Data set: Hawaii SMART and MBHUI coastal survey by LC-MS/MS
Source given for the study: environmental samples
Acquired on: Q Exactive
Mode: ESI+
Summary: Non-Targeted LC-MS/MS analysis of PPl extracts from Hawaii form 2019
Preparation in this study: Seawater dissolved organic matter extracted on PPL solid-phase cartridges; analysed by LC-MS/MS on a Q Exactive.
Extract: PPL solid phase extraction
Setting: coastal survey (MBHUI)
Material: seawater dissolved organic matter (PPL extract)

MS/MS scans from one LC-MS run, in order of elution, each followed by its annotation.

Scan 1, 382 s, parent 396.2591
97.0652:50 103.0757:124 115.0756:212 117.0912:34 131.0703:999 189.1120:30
Ion formula probably C18H38NO8+.
Annotated peaks: 97.0652 C6H9O+ | 103.0757 C5H11O2+ | 115.0756 C6H11O2+ | 131.0703 C6H11O3+

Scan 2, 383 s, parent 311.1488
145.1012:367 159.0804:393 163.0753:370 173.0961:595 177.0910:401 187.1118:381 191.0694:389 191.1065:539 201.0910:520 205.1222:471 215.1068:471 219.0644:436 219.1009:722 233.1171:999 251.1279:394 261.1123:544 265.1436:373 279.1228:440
Likely formula C16H22O6 ([M+H]+, ion C16H23O6+).
Annotated peaks: 145.1012 C11H13+ | 159.0804 C11H11O+ | 163.0753 C10H11O2+ | 173.0961 C12H13O+ | 177.0910 C11H13O2+ | 187.1118 C13H15O+ | 191.1065 C12H15O2+ | 201.0910 C13H13O2+ | 205.1222 C13H17O2+ | 215.1068 C14H15O2+ | 233.1171 C14H17O3+ | 251.1279 C14H19O4+ | 261.1123 C15H17O4+ | 265.1436 C15H21O4+ | 279.1228 C15H19O5+

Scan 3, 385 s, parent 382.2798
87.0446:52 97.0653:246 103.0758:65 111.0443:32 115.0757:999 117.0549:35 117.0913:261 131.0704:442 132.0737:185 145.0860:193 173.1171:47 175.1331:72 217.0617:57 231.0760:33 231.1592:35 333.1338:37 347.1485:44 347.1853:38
Likely formula C18H36O7 ([M+NH4]+, ion C18H40NO7+).
Annotated peaks: 87.0446 C4H7O2+ | 97.0653 C6H9O+ | 103.0758 C5H11O2+ | 115.0757 C6H11O2+ | 117.0913 C6H13O2+ | 131.0704 C6H11O3+ | 145.0860 C7H13O3+ | 173.1171 C9H17O3+ | 175.1331 C9H19O3+

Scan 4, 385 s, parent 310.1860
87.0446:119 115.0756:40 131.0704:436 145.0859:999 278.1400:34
Likely formula C13H24O7 ([M+NH4]+, ion C13H28NO7+).
Annotated peaks: 87.0446 C4H7O2+ | 115.0756 C6H11O2+ | 131.0704 C6H11O3+ | 145.0859 C7H13O3+

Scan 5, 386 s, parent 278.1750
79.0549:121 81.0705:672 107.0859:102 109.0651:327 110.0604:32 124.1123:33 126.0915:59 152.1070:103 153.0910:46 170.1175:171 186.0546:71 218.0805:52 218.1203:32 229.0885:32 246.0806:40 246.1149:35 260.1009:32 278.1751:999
Composition C16H24NO3+; not identified further.
Annotated peaks: 79.0549 C6H7+ | 81.0705 C6H9+ | 107.0859 C8H11+ | 109.0651 C7H9O+ | 110.0604 C6H8NO+ | 124.1123 C8H14N+ | 126.0915 C7H12NO+ | 152.1070 C9H14NO+ | 153.0910 C9H13O2+ | 170.1175 C9H16NO2+ | 278.1751 C16H24NO3+ precursor

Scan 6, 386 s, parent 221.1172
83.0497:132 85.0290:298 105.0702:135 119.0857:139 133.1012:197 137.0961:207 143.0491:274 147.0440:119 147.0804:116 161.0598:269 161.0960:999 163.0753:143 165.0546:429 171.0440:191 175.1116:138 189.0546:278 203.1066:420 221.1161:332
Composition C13H17O3+; not identified further.
Chance of each structure for C13H16O3 [M+H]+: CC(=O)C=CC12OC1(C)C=CC(=O)C2(C)C (19%) | none of these (81%)
Annotated peaks: 83.0497 C5H7O+ | 85.0290 C4H5O2+ | 105.0702 C8H9+ | 119.0857 C9H11+ | 133.1012 C10H13+ | 137.0961 C9H13O+ | 143.0491 C10H7O+ | 147.0440 C9H7O2+ | 147.0804 C10H11O+ | 161.0598 C10H9O2+ | 161.0960 C11H13O+ | 163.0753 C10H11O2+ | 165.0546 C9H9O3+ | 175.1116 C12H15O+ | 203.1066 C13H15O2+ | 221.1161 C13H17O3+ precursor

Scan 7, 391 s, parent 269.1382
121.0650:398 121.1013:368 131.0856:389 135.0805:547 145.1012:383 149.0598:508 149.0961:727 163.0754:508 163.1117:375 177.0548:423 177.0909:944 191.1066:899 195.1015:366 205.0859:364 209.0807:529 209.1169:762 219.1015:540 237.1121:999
Likely formula C14H20O5 ([M+H]+, ion C14H21O5+).
Annotated peaks: 121.0650 C8H9O+ | 121.1013 C9H13+ | 131.0856 C10H11+ | 135.0805 C9H11O+ | 145.1012 C11H13+ | 149.0598 C9H9O2+ | 149.0961 C10H13O+ | 163.0754 C10H11O2+ | 163.1117 C11H15O+ | 177.0909 C11H13O2+ | 191.1066 C12H15O2+ | 195.1015 C11H15O3+ | 205.0859 C12H13O3+ | 209.0807 C11H13O4+ | 219.1015 C13H15O3+ | 237.1121 C13H17O4+

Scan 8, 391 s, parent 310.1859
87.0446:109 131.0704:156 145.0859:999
Composition C13H28NO7+; not identified further.
Annotated peaks: 87.0446 C4H7O2+ | 131.0704 C6H11O3+ | 145.0859 C7H13O3+

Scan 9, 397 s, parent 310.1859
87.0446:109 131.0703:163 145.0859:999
Likely formula C13H24O7 ([M+NH4]+, ion C13H28NO7+).
Annotated peaks: 87.0446 C4H7O2+ | 131.0703 C6H11O3+ | 145.0859 C7H13O3+

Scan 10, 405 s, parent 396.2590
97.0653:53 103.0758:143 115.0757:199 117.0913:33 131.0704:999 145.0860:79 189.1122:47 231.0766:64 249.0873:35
Ion formula probably C18H38NO8+.
Annotated peaks: 97.0653 C6H9O+ | 103.0758 C5H11O2+ | 115.0757 C6H11O2+ | 131.0704 C6H11O3+ | 145.0860 C7H13O3+ | 189.1122 C9H17O4+

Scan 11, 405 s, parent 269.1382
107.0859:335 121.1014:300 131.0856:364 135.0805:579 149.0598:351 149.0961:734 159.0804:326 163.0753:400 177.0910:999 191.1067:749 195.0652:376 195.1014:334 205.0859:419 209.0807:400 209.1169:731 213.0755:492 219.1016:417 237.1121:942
Likely formula C14H20O5 ([M+H]+, ion C14H21O5+).
Annotated peaks: 107.0859 C8H11+ | 121.1014 C9H13+ | 131.0856 C10H11+ | 135.0805 C9H11O+ | 149.0598 C9H9O2+ | 149.0961 C10H13O+ | 159.0804 C11H11O+ | 163.0753 C10H11O2+ | 177.0910 C11H13O2+ | 191.1067 C12H15O2+ | 195.0652 C10H11O4+ | 195.1014 C11H15O3+ | 205.0859 C12H13O3+ | 209.0807 C11H13O4+ | 209.1169 C12H17O3+ | 213.0755 C10H13O5+ | 219.1016 C13H15O3+ | 237.1121 C13H17O4+

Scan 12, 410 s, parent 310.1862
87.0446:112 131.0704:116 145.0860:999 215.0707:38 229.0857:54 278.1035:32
Likely formula C13H24O7 ([M+NH4]+, ion C13H28NO7+).
Annotated peaks: 87.0446 C4H7O2+ | 131.0704 C6H11O3+ | 145.0860 C7H13O3+

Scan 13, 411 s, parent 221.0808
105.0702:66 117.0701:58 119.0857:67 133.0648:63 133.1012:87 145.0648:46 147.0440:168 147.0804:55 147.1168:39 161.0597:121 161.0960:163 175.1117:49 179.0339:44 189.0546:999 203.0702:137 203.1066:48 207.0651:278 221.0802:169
Composition C12H13O4+; not identified further.
Annotated peaks: 105.0702 C8H9+ | 117.0701 C9H9+ | 119.0857 C9H11+ | 133.0648 C9H9O+ | 133.1012 C10H13+ | 145.0648 C10H9O+ | 147.0440 C9H7O2+ | 147.0804 C10H11O+ | 161.0597 C10H9O2+ | 179.0339 C9H7O4+ | 189.0546 C11H9O3+ | 203.0702 C12H11O3+ | 207.0651 C11H11O4+ | 221.0802 C12H13O4+ precursor

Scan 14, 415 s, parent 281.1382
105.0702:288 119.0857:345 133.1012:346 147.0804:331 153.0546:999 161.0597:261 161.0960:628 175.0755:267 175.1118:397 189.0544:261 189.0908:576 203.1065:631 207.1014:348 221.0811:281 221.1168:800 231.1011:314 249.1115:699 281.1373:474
Composition C15H21O5+; not identified further.
Annotated peaks: 105.0702 C8H9+ | 119.0857 C9H11+ | 133.1012 C10H13+ | 147.0804 C10H11O+ | 153.0546 C8H9O3+ | 161.0597 C10H9O2+ | 161.0960 C11H13O+ | 175.0755 C11H11O2+ | 175.1118 C12H15O+ | 189.0908 C12H13O2+ | 203.1065 C13H15O2+ | 207.1014 C12H15O3+ | 221.0811 C12H13O4+ | 281.1373 C15H21O5+ precursor

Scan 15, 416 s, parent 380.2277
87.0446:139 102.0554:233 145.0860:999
Level 4: C17H34NO8+.
Annotated peaks: 87.0446 C4H7O2+ | 145.0860 C7H13O3+

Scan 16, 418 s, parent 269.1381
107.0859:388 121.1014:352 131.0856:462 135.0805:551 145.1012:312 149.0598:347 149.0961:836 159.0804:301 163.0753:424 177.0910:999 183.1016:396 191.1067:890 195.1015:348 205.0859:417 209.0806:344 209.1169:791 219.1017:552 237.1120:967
Likely formula C14H20O5 ([M+H]+, ion C14H21O5+).
Annotated peaks: 107.0859 C8H11+ | 121.1014 C9H13+ | 131.0856 C10H11+ | 135.0805 C9H11O+ | 145.1012 C11H13+ | 149.0598 C9H9O2+ | 149.0961 C10H13O+ | 159.0804 C11H11O+ | 163.0753 C10H11O2+ | 177.0910 C11H13O2+ | 183.1016 C10H15O3+ | 191.1067 C12H15O2+ | 195.1015 C11H15O3+ | 205.0859 C12H13O3+ | 209.0806 C11H13O4+ | 209.1169 C12H17O3+ | 219.1017 C13H15O3+ | 237.1120 C13H17O4+

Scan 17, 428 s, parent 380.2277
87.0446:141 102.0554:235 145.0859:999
The ion is best explained as C17H34NO8+.
Annotated peaks: 87.0446 C4H7O2+ | 145.0859 C7H13O3+

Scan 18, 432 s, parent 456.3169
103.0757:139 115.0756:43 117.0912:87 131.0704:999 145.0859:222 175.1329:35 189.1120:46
Likely formula C21H42O9 ([M+NH4]+, ion C21H46NO9+).
Annotated peaks: 103.0757 C5H11O2+ | 115.0756 C6H11O2+ | 117.0912 C6H13O2+ | 131.0704 C6H11O3+ | 145.0859 C7H13O3+ | 189.1120 C9H17O4+

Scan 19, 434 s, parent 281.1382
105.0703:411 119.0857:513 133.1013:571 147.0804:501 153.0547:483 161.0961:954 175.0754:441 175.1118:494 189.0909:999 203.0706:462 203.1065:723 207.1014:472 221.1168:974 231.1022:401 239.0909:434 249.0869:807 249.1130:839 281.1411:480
Composition C15H21O5+; not identified further.
Annotated peaks: 105.0703 C8H9+ | 119.0857 C9H11+ | 133.1013 C10H13+ | 147.0804 C10H11O+ | 153.0547 C8H9O3+ | 161.0961 C11H13O+ | 175.0754 C11H11O2+ | 175.1118 C12H15O+ | 189.0909 C12H13O2+ | 203.0706 C12H11O3+ | 203.1065 C13H15O2+ | 207.1014 C12H15O3+ | 231.1022 C14H15O3+ | 249.1130 C14H17O4+ | 281.1411 C15H21O5+ precursor

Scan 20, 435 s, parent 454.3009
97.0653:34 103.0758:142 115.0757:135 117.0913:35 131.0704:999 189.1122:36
Ion formula probably C21H44NO9+.
Annotated peaks: 103.0758 C5H11O2+ | 115.0757 C6H11O2+ | 131.0704 C6H11O3+

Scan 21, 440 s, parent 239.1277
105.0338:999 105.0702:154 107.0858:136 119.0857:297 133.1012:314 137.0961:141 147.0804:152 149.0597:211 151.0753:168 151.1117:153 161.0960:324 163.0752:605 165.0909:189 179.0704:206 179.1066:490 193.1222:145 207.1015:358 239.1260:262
Likely formula C13H18O4 ([M+H]+, ion C13H19O4+). Class: Benzene and substituted derivatives.
Annotated peaks: 105.0338 C7H5O+ | 105.0702 C8H9+ | 107.0858 C8H11+ | 119.0857 C9H11+ | 133.1012 C10H13+ | 137.0961 C9H13O+ | 147.0804 C10H11O+ | 149.0597 C9H9O2+ | 151.0753 C9H11O2+ | 151.1117 C10H15O+ | 161.0960 C11H13O+ | 163.0752 C10H11O2+ | 165.0909 C10H13O2+ | 179.0704 C10H11O3+ | 179.1066 C11H15O2+ | 193.1222 C12H17O2+ | 207.1015 C12H15O3+ | 239.1260 C13H19O4+ precursor

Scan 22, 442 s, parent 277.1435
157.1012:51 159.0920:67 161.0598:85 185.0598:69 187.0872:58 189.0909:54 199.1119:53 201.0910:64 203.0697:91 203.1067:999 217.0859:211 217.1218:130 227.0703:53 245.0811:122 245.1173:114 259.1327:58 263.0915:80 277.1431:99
Composition C16H21O4+; not identified further.
Annotated peaks: 157.1012 C12H13+ | 161.0598 C10H9O2+ | 189.0909 C12H13O2+ | 199.1119 C14H15O+ | 201.0910 C13H13O2+ | 203.1067 C13H15O2+ | 217.0859 C13H13O3+ | 245.1173 C15H17O3+ | 259.1327 C16H19O3+ | 277.1431 C16H21O4+ precursor

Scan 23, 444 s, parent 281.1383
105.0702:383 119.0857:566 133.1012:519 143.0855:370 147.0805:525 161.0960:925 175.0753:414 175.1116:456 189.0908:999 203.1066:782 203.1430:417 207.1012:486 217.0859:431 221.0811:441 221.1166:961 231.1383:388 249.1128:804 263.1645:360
Composition C15H21O5+; not identified further.
Annotated peaks: 105.0702 C8H9+ | 119.0857 C9H11+ | 133.1012 C10H13+ | 143.0855 C11H11+ | 147.0805 C10H11O+ | 161.0960 C11H13O+ | 175.0753 C11H11O2+ | 175.1116 C12H15O+ | 189.0908 C12H13O2+ | 203.1066 C13H15O2+ | 203.1430 C14H19O+ | 217.0859 C13H13O3+ | 221.0811 C12H13O4+ | 249.1128 C14H17O4+

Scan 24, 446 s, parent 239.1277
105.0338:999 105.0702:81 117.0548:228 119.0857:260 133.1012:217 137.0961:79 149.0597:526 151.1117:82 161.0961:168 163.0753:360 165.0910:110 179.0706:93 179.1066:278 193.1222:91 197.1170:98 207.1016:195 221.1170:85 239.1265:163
Likely formula C13H18O4 ([M+H]+, ion C13H19O4+). Class: Benzene and substituted derivatives.
Annotated peaks: 105.0338 C7H5O+ | 105.0702 C8H9+ | 117.0548 C5H9O3+ | 119.0857 C9H11+ | 133.1012 C10H13+ | 137.0961 C9H13O+ | 149.0597 C9H9O2+ | 151.1117 C10H15O+ | 161.0961 C11H13O+ | 163.0753 C10H11O2+ | 165.0910 C10H13O2+ | 179.0706 C10H11O3+ | 179.1066 C11H15O2+ | 193.1222 C12H17O2+ | 197.1170 C11H17O3+ | 207.1016 C12H15O3+ | 221.1170 C13H17O3+ | 239.1265 C13H19O4+ precursor

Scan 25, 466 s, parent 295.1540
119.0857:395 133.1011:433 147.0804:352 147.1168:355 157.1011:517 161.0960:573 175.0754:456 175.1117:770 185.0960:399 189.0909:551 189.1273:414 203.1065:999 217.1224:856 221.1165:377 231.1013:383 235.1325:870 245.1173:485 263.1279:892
Composition C16H23O5+; not identified further.
Annotated peaks: 119.0857 C9H11+ | 133.1011 C10H13+ | 147.0804 C10H11O+ | 147.1168 C11H15+ | 157.1011 C12H13+ | 161.0960 C11H13O+ | 175.0754 C11H11O2+ | 175.1117 C12H15O+ | 185.0960 C13H13O+ | 189.0909 C12H13O2+ | 189.1273 C13H17O+ | 203.1065 C13H15O2+ | 217.1224 C14H17O2+ | 231.1013 C14H15O3+ | 245.1173 C15H17O3+ | 263.1279 C15H19O4+

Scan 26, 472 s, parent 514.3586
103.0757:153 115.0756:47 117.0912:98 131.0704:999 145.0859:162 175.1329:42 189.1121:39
Likely formula C24H48O10 ([M+NH4]+, ion C24H52NO10+). Class: Organooxygen compounds.
Chance of each structure for C24H48O10 [M+NH4]+: CC(O)COC(C)COC(C)COC(C)COC(C)COC(C)COC(C)COC(C)C(=O)O (in silico) (13%) | CC(O)COC(C)COC(C)COC(C)COC(C)COC(C)COC(C)COCCC(=O)O (10%) | CC(O)COC(C)COC(C)COC(C)C(=O)OC(C)COC(C)COC(C)COC(C)CO (4%) | none of these (73%)
Annotated peaks: 103.0757 C5H11O2+ | 115.0756 C6H11O2+ | 117.0912 C6H13O2+ | 131.0704 C6H11O3+ | 145.0859 C7H13O3+ | 175.1329 C9H19O3+

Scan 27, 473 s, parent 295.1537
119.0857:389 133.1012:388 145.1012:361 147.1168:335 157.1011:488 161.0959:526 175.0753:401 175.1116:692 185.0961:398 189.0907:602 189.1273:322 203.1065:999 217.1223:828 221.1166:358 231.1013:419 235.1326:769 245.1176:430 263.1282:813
Composition C16H23O5+; not identified further.
Annotated peaks: 119.0857 C9H11+ | 133.1012 C10H13+ | 145.1012 C11H13+ | 147.1168 C11H15+ | 157.1011 C12H13+ | 161.0959 C11H13O+ | 175.0753 C11H11O2+ | 175.1116 C12H15O+ | 185.0961 C13H13O+ | 189.0907 C12H13O2+ | 189.1273 C13H17O+ | 203.1065 C13H15O2+ | 217.1223 C14H17O2+ | 245.1176 C15H17O3+ | 263.1282 C15H19O4+

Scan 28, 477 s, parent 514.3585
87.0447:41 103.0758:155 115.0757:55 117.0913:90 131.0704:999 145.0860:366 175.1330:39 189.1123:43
Likely formula C24H48O10 ([M+NH4]+, ion C24H52NO10+).
Chance of each structure for C24H48O10 [M+NH4]+: CC(O)COC(C)COC(C)COC(C)COC(C)COC(C)COC(C)COC(C)C(=O)O (in silico) (13%) | CC(O)COC(C)COC(C)COC(C)COC(C)COC(C)COC(C)COCCC(=O)O (10%) | CC(O)COC(C)COC(C)COC(C)C(=O)OC(C)COC(C)COC(C)COC(C)CO (4%) | none of these (73%)
Annotated peaks: 87.0447 C4H7O2+ | 103.0758 C5H11O2+ | 115.0757 C6H11O2+ | 117.0913 C6H13O2+ | 131.0704 C6H11O3+ | 145.0860 C7H13O3+ | 189.1123 C9H17O4+

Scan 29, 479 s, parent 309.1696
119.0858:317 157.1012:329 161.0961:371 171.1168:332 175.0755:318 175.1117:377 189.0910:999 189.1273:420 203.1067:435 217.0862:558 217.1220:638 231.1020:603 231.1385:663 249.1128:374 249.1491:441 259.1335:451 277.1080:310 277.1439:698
Composition C17H25O5+; not identified further.
Annotated peaks: 119.0858 C9H11+ | 157.1012 C12H13+ | 161.0961 C11H13O+ | 171.1168 C13H15+ | 175.0755 C11H11O2+ | 175.1117 C12H15O+ | 189.0910 C12H13O2+ | 189.1273 C13H17O+ | 203.1067 C13H15O2+ | 217.1220 C14H17O2+ | 231.1020 C14H15O3+ | 231.1385 C15H19O2+ | 249.1128 C14H17O4+ | 249.1491 C15H21O3+ | 259.1335 C16H19O3+ | 277.1439 C16H21O4+
